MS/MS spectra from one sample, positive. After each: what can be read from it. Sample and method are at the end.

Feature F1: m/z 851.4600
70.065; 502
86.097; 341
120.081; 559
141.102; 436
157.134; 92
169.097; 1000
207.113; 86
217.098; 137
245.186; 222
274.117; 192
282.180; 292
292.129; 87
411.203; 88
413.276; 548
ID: Composition C43H63N8O10+; not identified further. Eluted at 3.5 min.
Assigned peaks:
- 70.065 C4H8N+
- 86.097 C5H12N+
- 120.081 C8H10N+
- 141.102 C7H13N2O+
- 157.134 C8H17N2O+
- 169.097 C8H13N2O2+
- 207.113 C11H15N2O2+
- 217.098 C12H13N2O2+
- 245.186 C12H25N2O3+
- 282.180 C14H24N3O3+

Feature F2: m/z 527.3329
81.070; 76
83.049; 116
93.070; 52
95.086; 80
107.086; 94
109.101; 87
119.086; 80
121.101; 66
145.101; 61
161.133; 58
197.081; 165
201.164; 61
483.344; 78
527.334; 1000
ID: Composition C30H48NaO6+; not identified further. Another ion of the same compound would help confirm this. Eluted at 3.7 min.
Assigned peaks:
- 81.070 C6H9+
- 83.049 C5H7O+
- 93.070 C7H9+
- 95.086 C7H11+
- 107.086 C8H11+
- 109.101 C8H13+
- 119.086 C9H11+
- 121.101 C9H13+
- 145.101 C11H13+
- 161.133 C12H17+
- 197.081 C10H13O4+
- 201.164 C15H21+
- 483.344 C29H48NaO4+ (loss of CO2)
- 527.334 C30H48NaO6+ precursor

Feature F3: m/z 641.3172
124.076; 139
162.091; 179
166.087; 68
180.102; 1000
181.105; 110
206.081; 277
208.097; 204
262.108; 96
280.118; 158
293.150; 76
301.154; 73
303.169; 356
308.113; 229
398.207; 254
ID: Unassigned. Eluted at 3.7 min.

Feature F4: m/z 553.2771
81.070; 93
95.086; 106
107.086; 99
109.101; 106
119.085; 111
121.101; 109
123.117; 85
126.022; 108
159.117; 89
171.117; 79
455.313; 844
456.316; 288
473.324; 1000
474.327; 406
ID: Ion C27H46NaO8S+, likely [M+Na]+ of C27H46O8S; structure open. Class: Steroids and steroid derivatives. Eluted at 3.8 min.
Assigned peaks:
- 81.070 C6H9+
- 95.086 C7H11+
- 107.086 C8H11+
- 109.101 C8H13+
- 119.085 C9H11+
- 121.101 C9H13+
- 123.117 C9H15+
- 159.117 C12H15+
- 171.117 C13H15+
- 455.313 C27H44NaO4+ (loss of H2O4S)
- 473.324 C27H46NaO5+ (loss of SO3)

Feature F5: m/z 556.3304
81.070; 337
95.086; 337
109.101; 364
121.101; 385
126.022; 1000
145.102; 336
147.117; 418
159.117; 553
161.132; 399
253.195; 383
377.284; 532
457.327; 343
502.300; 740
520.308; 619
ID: Ion C29H50NO7S+, likely [M+H]+ of C29H49NO7S; structure open. Class: Steroids and steroid derivatives. Eluted at 3.8 min.
Assigned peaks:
- 81.070 C6H9+
- 95.086 C7H11+
- 109.101 C8H13+
- 121.101 C9H13+
- 126.022 C2H8NO3S+
- 145.102 C11H13+
- 147.117 C11H15+
- 159.117 C12H15+
- 161.132 C12H17+
- 253.195 C19H25+
- 502.300 C29H44NO4S+ (loss of 3 H2O)
- 520.308 C29H46NO5S+ (loss of 2 H2O)

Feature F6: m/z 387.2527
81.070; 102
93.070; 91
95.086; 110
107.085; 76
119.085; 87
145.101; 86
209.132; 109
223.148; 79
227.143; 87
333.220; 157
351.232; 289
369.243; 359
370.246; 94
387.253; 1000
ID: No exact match. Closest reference: 3alpha,6beta,7beta,12alpha-Tetrahydroxy-5beta-cholan-24-oic Acid, CC(CCC(=O)O)C1CCC2C3C(O)C(O)C4CC(O)CCC4(C)C3CC(O)C12C ([M+H-2H2O]+ 389.2686), shifted by -2.0157 (-H2). That gives C24H35O4+. The link is tentative. Eluted at 3.9 min.
Assigned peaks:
- 93.070 C7H9+
- 95.086 C7H11+
- 107.085 C8H11+
- 119.085 C9H11+
- 145.101 C11H13+
- 209.132 C16H17+
- 223.148 C17H19+
- 227.143 C16H19O+
- 333.220 C24H29O+ (loss of 3 H2O)
- 351.232 C24H31O2+ (loss of 2 H2O)
- 369.243 C24H33O3+ (loss of H2O)
- 387.253 C24H35O4+ precursor

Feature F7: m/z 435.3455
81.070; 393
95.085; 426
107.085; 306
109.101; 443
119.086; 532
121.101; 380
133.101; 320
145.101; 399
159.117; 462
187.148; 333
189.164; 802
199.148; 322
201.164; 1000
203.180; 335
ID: Composition C27H47O4+; not identified further. Another ion of the same compound would help confirm this. Eluted at 3.9 min.
Assigned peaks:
- 81.070 C6H9+
- 95.085 C7H11+
- 107.085 C8H11+
- 109.101 C8H13+
- 119.086 C9H11+
- 121.101 C9H13+
- 133.101 C10H13+
- 145.101 C11H13+
- 159.117 C12H15+
- 187.148 C14H19+
- 189.164 C14H21+
- 199.148 C15H19+
- 201.164 C15H21+
- 203.180 C15H23+

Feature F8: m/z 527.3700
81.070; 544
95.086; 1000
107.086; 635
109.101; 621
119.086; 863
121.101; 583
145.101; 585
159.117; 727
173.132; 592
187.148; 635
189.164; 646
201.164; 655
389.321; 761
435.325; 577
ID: Composition C33H51O5+; not identified further. Class: Prenol lipids. Eluted at 4.0 min.
Assigned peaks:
- 81.070 C6H9+
- 95.086 C7H11+
- 107.086 C8H11+
- 109.101 C8H13+
- 119.086 C9H11+
- 121.101 C9H13+
- 145.101 C11H13+
- 159.117 C12H15+
- 173.132 C13H17+
- 187.148 C14H19+
- 189.164 C14H21+
- 201.164 C15H21+
- 389.321 C29H41+
- 435.325 C30H43O2+ (loss of C3H8O3)
Possible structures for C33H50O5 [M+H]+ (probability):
- COC(=O)C12CCC(C)(C)CC1C1=CCC3C4(C)CCC(=O)C(C)(C)C4CCC3(C)C1(COC(C)=O)CC2, p=0.08
- COC(=O)C12CCC(C)(C)CC1C1=CCC3C4(C)CC(OC(C)=O)C(=O)C(C)(C)C4CCC3(C)C1(C)CC2, p=0.04
- C=C(C)C1CCC2(C(=O)OC)CCC3(C)C(CCC4C5(C)CCC(=O)C(C)(COC(C)=O)C5CCC43C)C12, p=0.03
- COC(=O)C12CCC(C)(C)CC1C1=CCC3C4(C)CCC(=O)C(C)(COC(C)=O)C4CCC3(C)C1(C)CC2, p=0.03
- none of these, p=0.82

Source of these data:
Source: Mus musculus
Acquired on: Q Exactive
Preparation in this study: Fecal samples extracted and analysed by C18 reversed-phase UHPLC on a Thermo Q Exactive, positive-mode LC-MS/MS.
Material: feces
Treatment: sleep disruption
Medium: high-fat diet
Strain: C57BL/6N
Latitude and longitude as deposited: 42.06 N, 87.67 W
Time: day 4 of sleep disruption
Method: C18 RP UHPLC, Q Exactive, positive mode
Study: ONR MouseStudy
Tags: Sleep Disruption
MassIVE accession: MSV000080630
